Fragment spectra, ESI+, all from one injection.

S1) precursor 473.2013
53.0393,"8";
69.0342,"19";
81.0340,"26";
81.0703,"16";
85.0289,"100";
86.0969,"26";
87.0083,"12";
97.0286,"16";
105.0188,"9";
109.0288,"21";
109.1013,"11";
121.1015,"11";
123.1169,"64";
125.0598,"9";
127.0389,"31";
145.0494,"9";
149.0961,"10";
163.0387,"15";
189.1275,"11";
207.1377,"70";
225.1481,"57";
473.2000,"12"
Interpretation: C22H33O11+ fits the precursor and fragments; [M+H]+ of C22H32O11. Structure not assigned. Energy setting: 27.5.
Fragment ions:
  m/z 473.2000 C22H33O11+ (precursor)
  m/z 225.1481 C13H21O3+
  m/z 207.1377 C13H19O2+
  m/z 189.1275 C13H17O+
  m/z 163.0387 C9H7O3+
  m/z 149.0961 C10H13O+
  m/z 145.0494 C6H9O4+
  m/z 127.0389 C6H7O3+
  m/z 125.0598 C7H9O2+
  m/z 123.1169 C9H15+
  m/z 121.1015 C9H13+
  m/z 109.1013 C8H13+
  m/z 109.0288 C6H5O2+
  m/z 105.0188 C3H5O4+
  m/z 97.0286 C5H5O2+
  m/z 87.0083 C3H3O3+
  m/z 85.0289 C4H5O2+
  m/z 81.0703 C6H9+
  m/z 81.0340 C5H5O+
  m/z 69.0342 C4H5O+
  m/z 53.0393 C4H5+

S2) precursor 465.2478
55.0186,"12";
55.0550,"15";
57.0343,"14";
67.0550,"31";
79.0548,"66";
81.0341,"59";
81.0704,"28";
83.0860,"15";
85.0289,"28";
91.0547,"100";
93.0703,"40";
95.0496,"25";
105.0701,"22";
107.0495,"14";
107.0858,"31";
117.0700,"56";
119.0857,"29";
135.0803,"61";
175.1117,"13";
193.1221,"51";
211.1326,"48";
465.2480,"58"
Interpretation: Composition C25H37O8+; not identified further. Confidence 1.00. Energy setting: 27.5.
Fragment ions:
  m/z 465.2480 C25H37O8+ (precursor)
  m/z 211.1326 C12H19O3+
  m/z 193.1221 C12H17O2+
  m/z 175.1117 C12H15O+
  m/z 135.0803 C9H11O+
  m/z 119.0857 C9H11+
  m/z 117.0700 C9H9+
  m/z 107.0858 C8H11+
  m/z 107.0495 C7H7O+
  m/z 105.0701 C8H9+
  m/z 95.0496 C6H7O+
  m/z 93.0703 C7H9+
  m/z 91.0547 C7H7+
  m/z 85.0289 C4H5O2+
  m/z 83.0860 C6H11+
  m/z 81.0704 C6H9+
  m/z 81.0341 C5H5O+
  m/z 79.0548 C6H7+
  m/z 67.0550 C5H7+
  m/z 57.0343 C3H5O+
  m/z 55.0550 C4H7+
  m/z 55.0186 C3H3O+

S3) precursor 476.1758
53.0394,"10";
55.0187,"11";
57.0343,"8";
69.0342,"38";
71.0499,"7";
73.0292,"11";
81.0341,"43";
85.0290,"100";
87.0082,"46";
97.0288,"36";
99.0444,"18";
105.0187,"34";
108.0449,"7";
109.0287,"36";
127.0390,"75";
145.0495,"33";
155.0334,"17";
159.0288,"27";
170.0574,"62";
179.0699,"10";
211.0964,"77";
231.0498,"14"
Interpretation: Level 4: C20H26O12 | [M+NH4]+. Energy setting: 27.5.
Fragment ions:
  m/z 231.0498 C9H11O7+
  m/z 211.0964 C11H15O4+
  m/z 179.0699 C10H11O3+
  m/z 170.0574 C8H10O4+•
  m/z 159.0288 C6H7O5+
  m/z 155.0334 C7H7O4+
  m/z 145.0495 C6H9O4+
  m/z 127.0390 C6H7O3+
  m/z 109.0287 C6H5O2+
  m/z 105.0187 C3H5O4+
  m/z 99.0444 C5H7O2+
  m/z 97.0288 C5H5O2+
  m/z 87.0082 C3H3O3+
  m/z 85.0290 C4H5O2+
  m/z 81.0341 C5H5O+
  m/z 73.0292 C3H5O2+
  m/z 71.0499 C4H7O+
  m/z 69.0342 C4H5O+
  m/z 57.0343 C3H5O+
  m/z 55.0187 C3H3O+
  m/z 53.0394 C4H5+

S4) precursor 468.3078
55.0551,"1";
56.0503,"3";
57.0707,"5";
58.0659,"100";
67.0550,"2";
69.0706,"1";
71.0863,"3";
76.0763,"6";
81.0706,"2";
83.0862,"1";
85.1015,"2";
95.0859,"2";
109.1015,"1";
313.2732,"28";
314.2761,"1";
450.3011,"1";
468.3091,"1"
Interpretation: Composition C22H47NO7P+; not identified further. Class: Glycerophospholipids. Confidence 0.97. Energy setting: 27.5.
Fragment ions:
  m/z 468.3091 C22H47NO7P+ (precursor)
  m/z 313.2732 C19H37O3+ (loss of C3H10NO4P)
  m/z 76.0763 C3H10NO+
  m/z 58.0659 C3H8N+
  m/z 57.0707 C4H9+

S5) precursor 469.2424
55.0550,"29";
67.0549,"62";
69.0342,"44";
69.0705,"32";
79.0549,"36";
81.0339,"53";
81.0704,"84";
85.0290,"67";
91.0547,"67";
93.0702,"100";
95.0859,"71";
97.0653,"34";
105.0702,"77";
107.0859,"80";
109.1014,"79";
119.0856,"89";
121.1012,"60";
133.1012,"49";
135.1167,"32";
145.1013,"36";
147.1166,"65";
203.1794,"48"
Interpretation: Composition C24H37O9+; not identified further. Confidence 0.98. Energy setting: 27.5.
Fragment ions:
  m/z 203.1794 C15H23+
  m/z 147.1166 C11H15+
  m/z 145.1013 C11H13+
  m/z 135.1167 C10H15+
  m/z 133.1012 C10H13+
  m/z 121.1012 C9H13+
  m/z 119.0856 C9H11+
  m/z 109.1014 C8H13+
  m/z 107.0859 C8H11+
  m/z 105.0702 C8H9+
  m/z 97.0653 C6H9O+
  m/z 95.0859 C7H11+
  m/z 93.0702 C7H9+
  m/z 91.0547 C7H7+
  m/z 85.0290 C4H5O2+
  m/z 81.0704 C6H9+
  m/z 81.0339 C5H5O+
  m/z 79.0549 C6H7+
  m/z 69.0705 C5H9+
  m/z 69.0342 C4H5O+
  m/z 67.0549 C5H7+
  m/z 55.0550 C4H7+

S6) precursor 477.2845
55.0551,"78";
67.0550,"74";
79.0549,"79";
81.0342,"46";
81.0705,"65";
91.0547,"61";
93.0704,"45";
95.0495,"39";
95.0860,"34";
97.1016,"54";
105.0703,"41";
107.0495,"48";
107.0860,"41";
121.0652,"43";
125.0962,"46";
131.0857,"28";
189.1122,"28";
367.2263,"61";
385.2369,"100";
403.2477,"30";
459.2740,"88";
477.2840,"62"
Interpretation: Composition C27H41O7+; not identified further. Confidence 0.95. Energy setting: 27.5.
Fragment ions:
  m/z 477.2840 C27H41O7+ (precursor)
  m/z 459.2740 C27H39O6+ (loss of H2O)
  m/z 403.2477 C24H35O5+ (loss of C3H6O2)
  m/z 385.2369 C24H33O4+ (loss of C3H8O3)
  m/z 367.2263 C24H31O3+ (loss of C3H10O4)
  m/z 189.1122 C9H17O4+
  m/z 131.0857 C10H11+
  m/z 125.0962 C8H13O+
  m/z 121.0652 C8H9O+
  m/z 107.0860 C8H11+
  m/z 107.0495 C7H7O+
  m/z 105.0703 C8H9+
  m/z 97.1016 C7H13+
  m/z 95.0860 C7H11+
  m/z 95.0495 C6H7O+
  m/z 93.0704 C7H9+
  m/z 91.0547 C7H7+
  m/z 81.0705 C6H9+
  m/z 81.0342 C5H5O+
  m/z 79.0549 C6H7+
  m/z 67.0550 C5H7+
  m/z 55.0551 C4H7+

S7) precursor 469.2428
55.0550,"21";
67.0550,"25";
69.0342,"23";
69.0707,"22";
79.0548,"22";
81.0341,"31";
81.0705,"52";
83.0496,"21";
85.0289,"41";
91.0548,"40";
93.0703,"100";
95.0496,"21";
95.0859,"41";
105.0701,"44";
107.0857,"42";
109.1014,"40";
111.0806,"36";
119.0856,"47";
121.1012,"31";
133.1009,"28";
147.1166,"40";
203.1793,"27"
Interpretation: Composition C24H37O9+; not identified further. Confidence 0.98. Energy setting: 27.5.
Fragment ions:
  m/z 203.1793 C15H23+
  m/z 147.1166 C11H15+
  m/z 133.1009 C10H13+
  m/z 121.1012 C9H13+
  m/z 119.0856 C9H11+
  m/z 111.0806 C7H11O+
  m/z 109.1014 C8H13+
  m/z 107.0857 C8H11+
  m/z 105.0701 C8H9+
  m/z 95.0859 C7H11+
  m/z 95.0496 C6H7O+
  m/z 93.0703 C7H9+
  m/z 91.0548 C7H7+
  m/z 85.0289 C4H5O2+
  m/z 83.0496 C5H7O+
  m/z 81.0705 C6H9+
  m/z 81.0341 C5H5O+
  m/z 79.0548 C6H7+
  m/z 69.0707 C5H9+
  m/z 69.0342 C4H5O+
  m/z 67.0550 C5H7+
  m/z 55.0550 C4H7+

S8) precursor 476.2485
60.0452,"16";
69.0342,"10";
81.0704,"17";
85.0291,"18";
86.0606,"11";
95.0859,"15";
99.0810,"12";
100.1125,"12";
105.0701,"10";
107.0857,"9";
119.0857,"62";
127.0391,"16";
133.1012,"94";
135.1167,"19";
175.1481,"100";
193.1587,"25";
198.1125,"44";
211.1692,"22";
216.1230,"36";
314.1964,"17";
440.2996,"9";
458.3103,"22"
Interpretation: Composition C22H38NO10+; not identified further. Confidence 0.99. Energy setting: 27.5.
Fragment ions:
  m/z 314.1964 C16H28NO5+ (loss of C6H10O5)
  m/z 216.1230 C10H18NO4+
  m/z 211.1692 C13H23O2+
  m/z 198.1125 C10H16NO3+
  m/z 193.1587 C13H21O+
  m/z 175.1481 C13H19+
  m/z 135.1167 C10H15+
  m/z 133.1012 C10H13+
  m/z 127.0391 C6H7O3+
  m/z 119.0857 C9H11+
  m/z 107.0857 C8H11+
  m/z 105.0701 C8H9+
  m/z 99.0810 C6H11O+
  m/z 95.0859 C7H11+
  m/z 85.0291 C4H5O2+
  m/z 81.0704 C6H9+
  m/z 69.0342 C4H5O+

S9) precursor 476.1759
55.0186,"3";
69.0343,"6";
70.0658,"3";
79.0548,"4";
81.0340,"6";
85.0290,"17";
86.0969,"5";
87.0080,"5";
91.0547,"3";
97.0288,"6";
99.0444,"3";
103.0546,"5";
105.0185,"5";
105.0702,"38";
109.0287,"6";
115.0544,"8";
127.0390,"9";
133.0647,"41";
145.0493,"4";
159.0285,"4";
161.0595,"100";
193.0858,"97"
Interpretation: Likely formula C20H26O12 ([M+NH4]+, ion C20H30NO12+). Class: Organooxygen compounds. Confidence 0.99. Energy setting: 27.5.
Candidates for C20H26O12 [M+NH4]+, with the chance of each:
  COc1cc(C=CCO)cc(OC)c1OC1OC(COC(=O)CC(=O)O)C(O)C(O)C1O (in silico) 0.20
  other 0.80
Fragment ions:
  m/z 193.0858 C11H13O3+
  m/z 161.0595 C10H9O2+
  m/z 145.0493 C6H9O4+
  m/z 133.0647 C9H9O+
  m/z 127.0390 C6H7O3+
  m/z 115.0544 C9H7+
  m/z 109.0287 C6H5O2+
  m/z 105.0702 C8H9+
  m/z 105.0185 C3H5O4+
  m/z 103.0546 C8H7+
  m/z 97.0288 C5H5O2+
  m/z 87.0080 C3H3O3+
  m/z 85.0290 C4H5O2+
  m/z 81.0340 C5H5O+
  m/z 79.0548 C6H7+
  m/z 69.0343 C4H5O+

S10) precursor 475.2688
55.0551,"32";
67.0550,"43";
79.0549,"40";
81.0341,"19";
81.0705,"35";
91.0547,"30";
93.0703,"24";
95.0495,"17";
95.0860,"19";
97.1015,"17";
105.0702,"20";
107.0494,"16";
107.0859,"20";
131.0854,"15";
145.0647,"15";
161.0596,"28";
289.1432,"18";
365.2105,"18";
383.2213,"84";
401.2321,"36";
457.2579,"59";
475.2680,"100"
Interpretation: Composition C27H39O7+; not identified further. Confidence 0.97. Energy setting: 27.5.
Fragment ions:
  m/z 475.2680 C27H39O7+ (precursor)
  m/z 457.2579 C27H37O6+ (loss of H2O)
  m/z 401.2321 C24H33O5+ (loss of C3H6O2)
  m/z 383.2213 C24H31O4+ (loss of C3H8O3)
  m/z 365.2105 C24H29O3+ (loss of C3H10O4)
  m/z 289.1432 C17H21O4+ (loss of C10H18O3)
  m/z 161.0596 C10H9O2+
  m/z 145.0647 C10H9O+
  m/z 131.0854 C10H11+
  m/z 107.0859 C8H11+
  m/z 107.0494 C7H7O+
  m/z 105.0702 C8H9+
  m/z 97.1015 C7H13+
  m/z 95.0860 C7H11+
  m/z 95.0495 C6H7O+
  m/z 93.0703 C7H9+
  m/z 91.0547 C7H7+
  m/z 81.0705 C6H9+
  m/z 81.0341 C5H5O+
  m/z 79.0549 C6H7+
  m/z 67.0550 C5H7+
  m/z 55.0551 C4H7+

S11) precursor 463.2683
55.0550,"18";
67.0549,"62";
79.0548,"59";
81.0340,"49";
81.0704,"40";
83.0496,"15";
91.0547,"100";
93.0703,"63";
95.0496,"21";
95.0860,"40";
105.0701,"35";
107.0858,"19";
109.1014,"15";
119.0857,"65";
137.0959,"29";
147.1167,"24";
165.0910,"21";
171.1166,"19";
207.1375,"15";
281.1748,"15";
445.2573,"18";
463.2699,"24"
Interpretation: Composition C26H39O7+; not identified further. Confidence 0.93. Energy setting: 27.5.
Fragment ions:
  m/z 463.2699 C26H39O7+ (precursor)
  m/z 281.1748 C16H25O4+ (loss of C10H14O3)
  m/z 207.1375 C13H19O2+
  m/z 171.1166 C13H15+
  m/z 165.0910 C10H13O2+
  m/z 147.1167 C11H15+
  m/z 137.0959 C9H13O+
  m/z 119.0857 C9H11+
  m/z 109.1014 C8H13+
  m/z 107.0858 C8H11+
  m/z 105.0701 C8H9+
  m/z 95.0860 C7H11+
  m/z 95.0496 C6H7O+
  m/z 93.0703 C7H9+
  m/z 91.0547 C7H7+
  m/z 83.0496 C5H7O+
  m/z 81.0704 C6H9+
  m/z 81.0340 C5H5O+
  m/z 79.0548 C6H7+
  m/z 67.0549 C5H7+
  m/z 55.0550 C4H7+

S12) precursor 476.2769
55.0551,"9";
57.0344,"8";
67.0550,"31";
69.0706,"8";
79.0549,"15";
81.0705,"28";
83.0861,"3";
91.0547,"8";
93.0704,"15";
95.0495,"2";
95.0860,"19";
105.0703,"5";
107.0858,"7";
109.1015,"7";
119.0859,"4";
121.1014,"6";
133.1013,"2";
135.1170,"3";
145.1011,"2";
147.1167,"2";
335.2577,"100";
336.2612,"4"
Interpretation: [M+H]+ of LPE 18:3, C23H42NO7P (rule-based lipid annotation). Double-bond position and branching are not determined. Energy setting: 27.5.
Fragment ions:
  m/z 335.2577 C21H35O3+ (loss of C2H8NO4P)
  m/z 121.1014 C9H13+
  m/z 109.1015 C8H13+
  m/z 107.0858 C8H11+
  m/z 105.0703 C8H9+
  m/z 95.0860 C7H11+
  m/z 93.0704 C7H9+
  m/z 91.0547 C7H7+
  m/z 81.0705 C6H9+
  m/z 79.0549 C6H7+
  m/z 69.0706 C5H9+
  m/z 67.0550 C5H7+
  m/z 57.0344 C3H5O+
  m/z 55.0551 C4H7+

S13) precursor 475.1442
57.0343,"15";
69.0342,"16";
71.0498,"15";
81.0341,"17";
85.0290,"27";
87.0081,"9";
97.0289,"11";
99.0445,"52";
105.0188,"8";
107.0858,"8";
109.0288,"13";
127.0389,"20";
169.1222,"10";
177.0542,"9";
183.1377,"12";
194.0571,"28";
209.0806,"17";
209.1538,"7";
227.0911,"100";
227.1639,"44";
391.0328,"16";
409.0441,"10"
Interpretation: Ion formula probably C20H27O13+. Confidence 0.90. Energy setting: 27.5.
Fragment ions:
  m/z 227.1639 C13H23O3+
  m/z 227.0911 C11H15O5+
  m/z 209.1538 C13H21O2+
  m/z 209.0806 C11H13O4+
  m/z 194.0571 C10H10O4+•
  m/z 183.1377 C11H19O2+
  m/z 177.0542 C10H9O3+
  m/z 169.1222 C10H17O2+
  m/z 127.0389 C6H7O3+
  m/z 109.0288 C6H5O2+
  m/z 107.0858 C8H11+
  m/z 105.0188 C3H5O4+
  m/z 99.0445 C5H7O2+
  m/z 97.0289 C5H5O2+
  m/z 87.0081 C3H3O3+
  m/z 85.0290 C4H5O2+
  m/z 81.0341 C5H5O+
  m/z 71.0498 C4H7O+
  m/z 69.0342 C4H5O+
  m/z 57.0343 C3H5O+

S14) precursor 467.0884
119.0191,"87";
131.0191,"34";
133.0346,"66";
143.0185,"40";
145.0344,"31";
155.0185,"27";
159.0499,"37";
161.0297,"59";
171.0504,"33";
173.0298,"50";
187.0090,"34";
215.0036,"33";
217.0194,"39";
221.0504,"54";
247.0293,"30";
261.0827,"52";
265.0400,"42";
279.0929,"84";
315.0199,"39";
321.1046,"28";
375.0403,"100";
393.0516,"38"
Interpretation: Unassigned. Energy setting: 27.5.

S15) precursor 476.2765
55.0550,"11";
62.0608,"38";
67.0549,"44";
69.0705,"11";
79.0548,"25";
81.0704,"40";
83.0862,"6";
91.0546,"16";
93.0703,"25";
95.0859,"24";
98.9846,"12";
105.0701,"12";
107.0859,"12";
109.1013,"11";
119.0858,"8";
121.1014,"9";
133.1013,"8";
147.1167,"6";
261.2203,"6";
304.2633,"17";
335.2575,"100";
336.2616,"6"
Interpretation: [M+H]+ of LPE 18:3, C23H42NO7P (rule-based lipid annotation). Energy setting: 27.5.
Fragment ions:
  m/z 335.2575 C21H35O3+ (loss of C2H8NO4P)
  m/z 304.2633 C20H34NO+ (loss of C3H9O6P)
  m/z 147.1167 C11H15+
  m/z 133.1013 C10H13+
  m/z 121.1014 C9H13+
  m/z 119.0858 C9H11+
  m/z 109.1013 C8H13+
  m/z 107.0859 C8H11+
  m/z 105.0701 C8H9+
  m/z 98.9846 H4O4P+
  m/z 95.0859 C7H11+
  m/z 93.0703 C7H9+
  m/z 91.0546 C7H7+
  m/z 83.0862 C6H11+
  m/z 81.0704 C6H9+
  m/z 79.0548 C6H7+
  m/z 69.0705 C5H9+
  m/z 67.0549 C5H7+
  m/z 62.0608 C2H8NO+
  m/z 55.0550 C4H7+

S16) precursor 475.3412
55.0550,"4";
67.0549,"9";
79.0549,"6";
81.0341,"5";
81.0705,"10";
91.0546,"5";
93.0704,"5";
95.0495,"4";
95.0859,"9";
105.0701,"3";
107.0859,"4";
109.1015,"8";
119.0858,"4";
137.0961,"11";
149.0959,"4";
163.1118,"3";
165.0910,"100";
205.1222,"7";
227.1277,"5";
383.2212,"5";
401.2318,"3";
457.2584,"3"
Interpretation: Composition C29H47O5+; not identified further. Class: Prenol lipids. Confidence 0.99. Energy setting: 27.5.
Fragment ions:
  m/z 227.1277 C12H19O4+
  m/z 205.1222 C13H17O2+
  m/z 165.0910 C10H13O2+
  m/z 137.0961 C9H13O+
  m/z 109.1015 C8H13+
  m/z 95.0859 C7H11+
  m/z 93.0704 C7H9+
  m/z 91.0546 C7H7+
  m/z 81.0705 C6H9+
  m/z 81.0341 C5H5O+
  m/z 79.0549 C6H7+
  m/z 67.0549 C5H7+

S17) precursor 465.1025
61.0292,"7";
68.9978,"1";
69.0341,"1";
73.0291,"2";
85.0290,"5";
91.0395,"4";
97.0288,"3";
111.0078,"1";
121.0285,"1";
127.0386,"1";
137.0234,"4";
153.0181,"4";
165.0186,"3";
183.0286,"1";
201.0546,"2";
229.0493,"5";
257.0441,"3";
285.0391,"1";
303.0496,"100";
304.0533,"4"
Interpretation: C21H20O12, seen as [M+H]+. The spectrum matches Hyperoside, O=c1c(OC2OC(CO)C(O)C(O)C2O)c(-c2ccc(O)c(O)c2)oc2cc(O)cc(O)c12 (MSI level 2). Could also be Isoquercitroside (O=c1c(OC2OC(C(O)CO)C(O)C2O)c(-c2ccc(O)c(O)c2)oc2cc(O)cc(O)c12). Class: Phenylpropanoids and polyketides / Flavonoids. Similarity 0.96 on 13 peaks. Energy setting: 27.5.
Fragment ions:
  m/z 303.0496 C15H11O7+ (loss of C6H10O5)
  m/z 285.0391 C15H9O6+ (loss of C6H12O6)
  m/z 257.0441 C14H9O5+
  m/z 229.0493 C13H9O4+
  m/z 201.0546 C12H9O3+
  m/z 183.0286 C8H7O5+
  m/z 165.0186 C8H5O4+
  m/z 153.0181 C7H5O4+
  m/z 137.0234 C7H5O3+
  m/z 127.0386 C6H7O3+
  m/z 121.0285 C7H5O2+
  m/z 111.0078 C5H3O3+
  m/z 97.0288 C5H5O2+
  m/z 91.0395 C3H7O3+
  m/z 85.0290 C4H5O2+
  m/z 73.0291 C3H5O2+
  m/z 69.0341 C4H5O+
  m/z 61.0292 C2H5O2+

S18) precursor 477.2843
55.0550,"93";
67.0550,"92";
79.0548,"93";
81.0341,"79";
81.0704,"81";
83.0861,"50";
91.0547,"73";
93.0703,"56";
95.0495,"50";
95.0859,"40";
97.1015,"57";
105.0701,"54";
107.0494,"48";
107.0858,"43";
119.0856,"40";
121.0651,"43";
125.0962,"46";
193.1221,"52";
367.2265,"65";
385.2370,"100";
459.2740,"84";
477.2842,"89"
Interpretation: Composition C27H41O7+; not identified further. Confidence 0.95. Energy setting: 27.5.
Fragment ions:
  m/z 477.2842 C27H41O7+ (precursor)
  m/z 459.2740 C27H39O6+ (loss of H2O)
  m/z 385.2370 C24H33O4+ (loss of C3H8O3)
  m/z 367.2265 C24H31O3+ (loss of C3H10O4)
  m/z 193.1221 C12H17O2+
  m/z 125.0962 C8H13O+
  m/z 121.0651 C8H9O+
  m/z 119.0856 C9H11+
  m/z 107.0858 C8H11+
  m/z 107.0494 C7H7O+
  m/z 105.0701 C8H9+
  m/z 97.1015 C7H13+
  m/z 95.0859 C7H11+
  m/z 95.0495 C6H7O+
  m/z 93.0703 C7H9+
  m/z 91.0547 C7H7+
  m/z 83.0861 C6H11+
  m/z 81.0704 C6H9+
  m/z 81.0341 C5H5O+
  m/z 79.0548 C6H7+
  m/z 67.0550 C5H7+
  m/z 55.0550 C4H7+

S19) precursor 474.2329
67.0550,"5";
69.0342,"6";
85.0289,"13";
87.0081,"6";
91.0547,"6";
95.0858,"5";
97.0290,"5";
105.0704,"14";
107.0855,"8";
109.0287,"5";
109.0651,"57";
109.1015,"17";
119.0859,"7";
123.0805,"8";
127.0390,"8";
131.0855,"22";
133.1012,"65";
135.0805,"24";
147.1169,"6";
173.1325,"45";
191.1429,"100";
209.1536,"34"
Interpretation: Likely formula C22H32O10 ([M+NH4]+, ion C22H36NO10+). Confidence 0.99. Energy setting: 27.5.
Fragment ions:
  m/z 209.1536 C13H21O2+
  m/z 191.1429 C13H19O+
  m/z 173.1325 C13H17+
  m/z 147.1169 C11H15+
  m/z 135.0805 C9H11O+
  m/z 133.1012 C10H13+
  m/z 131.0855 C10H11+
  m/z 127.0390 C6H7O3+
  m/z 123.0805 C8H11O+
  m/z 119.0859 C9H11+
  m/z 109.1015 C8H13+
  m/z 109.0651 C7H9O+
  m/z 109.0287 C6H5O2+
  m/z 107.0855 C8H11+
  m/z 105.0704 C8H9+
  m/z 97.0290 C5H5O2+
  m/z 95.0858 C7H11+
  m/z 91.0547 C7H7+
  m/z 87.0081 C3H3O3+
  m/z 85.0289 C4H5O2+
  m/z 69.0342 C4H5O+
  m/z 67.0550 C5H7+

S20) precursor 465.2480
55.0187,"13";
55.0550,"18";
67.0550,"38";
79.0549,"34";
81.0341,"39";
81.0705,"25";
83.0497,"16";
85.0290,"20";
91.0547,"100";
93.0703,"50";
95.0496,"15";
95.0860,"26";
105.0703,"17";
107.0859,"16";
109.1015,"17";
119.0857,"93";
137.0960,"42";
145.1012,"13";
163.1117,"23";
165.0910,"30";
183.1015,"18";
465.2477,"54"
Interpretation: Composition C25H37O8+; not identified further. Confidence 1.00. Energy setting: 27.5.
Fragment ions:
  m/z 465.2477 C25H37O8+ (precursor)
  m/z 183.1015 C10H15O3+
  m/z 165.0910 C10H13O2+
  m/z 163.1117 C11H15O+
  m/z 145.1012 C11H13+
  m/z 137.0960 C9H13O+
  m/z 119.0857 C9H11+
  m/z 109.1015 C8H13+
  m/z 107.0859 C8H11+
  m/z 105.0703 C8H9+
  m/z 95.0860 C7H11+
  m/z 95.0496 C6H7O+
  m/z 93.0703 C7H9+
  m/z 91.0547 C7H7+
  m/z 85.0290 C4H5O2+
  m/z 83.0497 C5H7O+
  m/z 81.0705 C6H9+
  m/z 81.0341 C5H5O+
  m/z 79.0549 C6H7+
  m/z 67.0550 C5H7+
  m/z 55.0550 C4H7+
  m/z 55.0187 C3H3O+

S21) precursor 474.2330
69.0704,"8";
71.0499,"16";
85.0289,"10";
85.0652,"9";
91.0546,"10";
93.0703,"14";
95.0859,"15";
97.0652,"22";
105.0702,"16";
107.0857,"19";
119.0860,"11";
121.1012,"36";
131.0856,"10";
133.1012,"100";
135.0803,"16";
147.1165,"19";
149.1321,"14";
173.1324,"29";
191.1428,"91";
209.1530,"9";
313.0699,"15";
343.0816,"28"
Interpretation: Likely formula C22H32O10 ([M+NH4]+, ion C22H36NO10+). Confidence 0.92. Energy setting: 27.5.
Fragment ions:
  m/z 209.1530 C13H21O2+
  m/z 191.1428 C13H19O+
  m/z 173.1324 C13H17+
  m/z 149.1321 C11H17+
  m/z 147.1165 C11H15+
  m/z 135.0803 C9H11O+
  m/z 133.1012 C10H13+
  m/z 131.0856 C10H11+
  m/z 121.1012 C9H13+
  m/z 119.0860 C9H11+
  m/z 107.0857 C8H11+
  m/z 105.0702 C8H9+
  m/z 97.0652 C6H9O+
  m/z 95.0859 C7H11+
  m/z 93.0703 C7H9+
  m/z 91.0546 C7H7+
  m/z 85.0652 C5H9O+
  m/z 85.0289 C4H5O2+
  m/z 71.0499 C4H7O+
  m/z 69.0704 C5H9+

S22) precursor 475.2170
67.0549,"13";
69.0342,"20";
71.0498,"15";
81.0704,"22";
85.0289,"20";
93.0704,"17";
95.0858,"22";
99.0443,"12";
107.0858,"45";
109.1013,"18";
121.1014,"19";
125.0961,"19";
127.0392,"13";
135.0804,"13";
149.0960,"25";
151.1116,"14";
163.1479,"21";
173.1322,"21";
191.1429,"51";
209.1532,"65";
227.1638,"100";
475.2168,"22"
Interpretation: Composition C22H35O11+; not identified further. Confidence 1.00. Energy setting: 27.5.
Fragment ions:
  m/z 475.2168 C22H35O11+ (precursor)
  m/z 227.1638 C13H23O3+
  m/z 209.1532 C13H21O2+
  m/z 191.1429 C13H19O+
  m/z 173.1322 C13H17+
  m/z 163.1479 C12H19+
  m/z 151.1116 C10H15O+
  m/z 149.0960 C10H13O+
  m/z 135.0804 C9H11O+
  m/z 127.0392 C6H7O3+
  m/z 125.0961 C8H13O+
  m/z 121.1014 C9H13+
  m/z 109.1013 C8H13+
  m/z 107.0858 C8H11+
  m/z 99.0443 C5H7O2+
  m/z 95.0858 C7H11+
  m/z 93.0704 C7H9+
  m/z 85.0289 C4H5O2+
  m/z 81.0704 C6H9+
  m/z 71.0498 C4H7O+
  m/z 69.0342 C4H5O+
  m/z 67.0549 C5H7+

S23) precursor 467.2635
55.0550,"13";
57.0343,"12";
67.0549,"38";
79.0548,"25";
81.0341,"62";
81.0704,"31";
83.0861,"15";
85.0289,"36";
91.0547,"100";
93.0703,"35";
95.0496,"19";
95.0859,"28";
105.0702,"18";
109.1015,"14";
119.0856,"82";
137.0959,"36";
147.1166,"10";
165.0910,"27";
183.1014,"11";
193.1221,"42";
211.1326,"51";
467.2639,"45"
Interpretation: Ion formula probably C25H39O8+. Confidence 0.63. Energy setting: 27.5.
Fragment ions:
  m/z 467.2639 C25H39O8+ (precursor)
  m/z 211.1326 C12H19O3+
  m/z 193.1221 C12H17O2+
  m/z 183.1014 C10H15O3+
  m/z 165.0910 C10H13O2+
  m/z 147.1166 C11H15+
  m/z 137.0959 C9H13O+
  m/z 119.0856 C9H11+
  m/z 109.1015 C8H13+
  m/z 105.0702 C8H9+
  m/z 95.0859 C7H11+
  m/z 95.0496 C6H7O+
  m/z 93.0703 C7H9+
  m/z 91.0547 C7H7+
  m/z 85.0289 C4H5O2+
  m/z 83.0861 C6H11+
  m/z 81.0704 C6H9+
  m/z 81.0341 C5H5O+
  m/z 79.0548 C6H7+
  m/z 67.0549 C5H7+
  m/z 57.0343 C3H5O+
  m/z 55.0550 C4H7+

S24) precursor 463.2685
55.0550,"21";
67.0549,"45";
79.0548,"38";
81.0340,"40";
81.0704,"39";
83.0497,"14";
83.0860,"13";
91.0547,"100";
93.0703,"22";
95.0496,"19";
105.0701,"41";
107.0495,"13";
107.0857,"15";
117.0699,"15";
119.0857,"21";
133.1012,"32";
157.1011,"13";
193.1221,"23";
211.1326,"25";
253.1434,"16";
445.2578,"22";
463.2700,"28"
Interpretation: Composition C26H39O7+; not identified further. Confidence 0.93. Energy setting: 27.5.
Fragment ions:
  m/z 463.2700 C26H39O7+ (precursor)
  m/z 445.2578 C26H37O6+ (loss of H2O)
  m/z 253.1434 C14H21O4+
  m/z 211.1326 C12H19O3+
  m/z 193.1221 C12H17O2+
  m/z 157.1011 C12H13+
  m/z 133.1012 C10H13+
  m/z 119.0857 C9H11+
  m/z 117.0699 C9H9+
  m/z 107.0857 C8H11+
  m/z 107.0495 C7H7O+
  m/z 105.0701 C8H9+
  m/z 95.0496 C6H7O+
  m/z 93.0703 C7H9+
  m/z 91.0547 C7H7+
  m/z 83.0860 C6H11+
  m/z 83.0497 C5H7O+
  m/z 81.0704 C6H9+
  m/z 81.0340 C5H5O+
  m/z 79.0548 C6H7+
  m/z 67.0549 C5H7+
  m/z 55.0550 C4H7+

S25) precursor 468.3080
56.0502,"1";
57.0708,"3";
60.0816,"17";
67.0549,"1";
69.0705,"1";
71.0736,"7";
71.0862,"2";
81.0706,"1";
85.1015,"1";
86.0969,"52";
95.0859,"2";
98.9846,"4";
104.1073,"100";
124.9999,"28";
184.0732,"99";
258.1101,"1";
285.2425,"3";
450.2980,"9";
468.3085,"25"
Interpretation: [M+H]+ of LPC 14:0, C22H46NO7P (rule-based lipid annotation). Energy setting: 27.5.
Fragment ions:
  m/z 468.3085 C22H47NO7P+ (precursor)
  m/z 450.2980 C22H45NO6P+ (loss of H2O)
  m/z 184.0732 C5H15NO4P+
  m/z 124.9999 C2H6O4P+
  m/z 104.1073 C5H14NO+
  m/z 86.0969 C5H12N+
  m/z 60.0816 C3H10N+

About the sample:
Study organism: Oenanthe javanica
MS platform: Q Exactive
Project: Reference metabolome of Oenanthe javanica, several tissues, redundant spectra removed
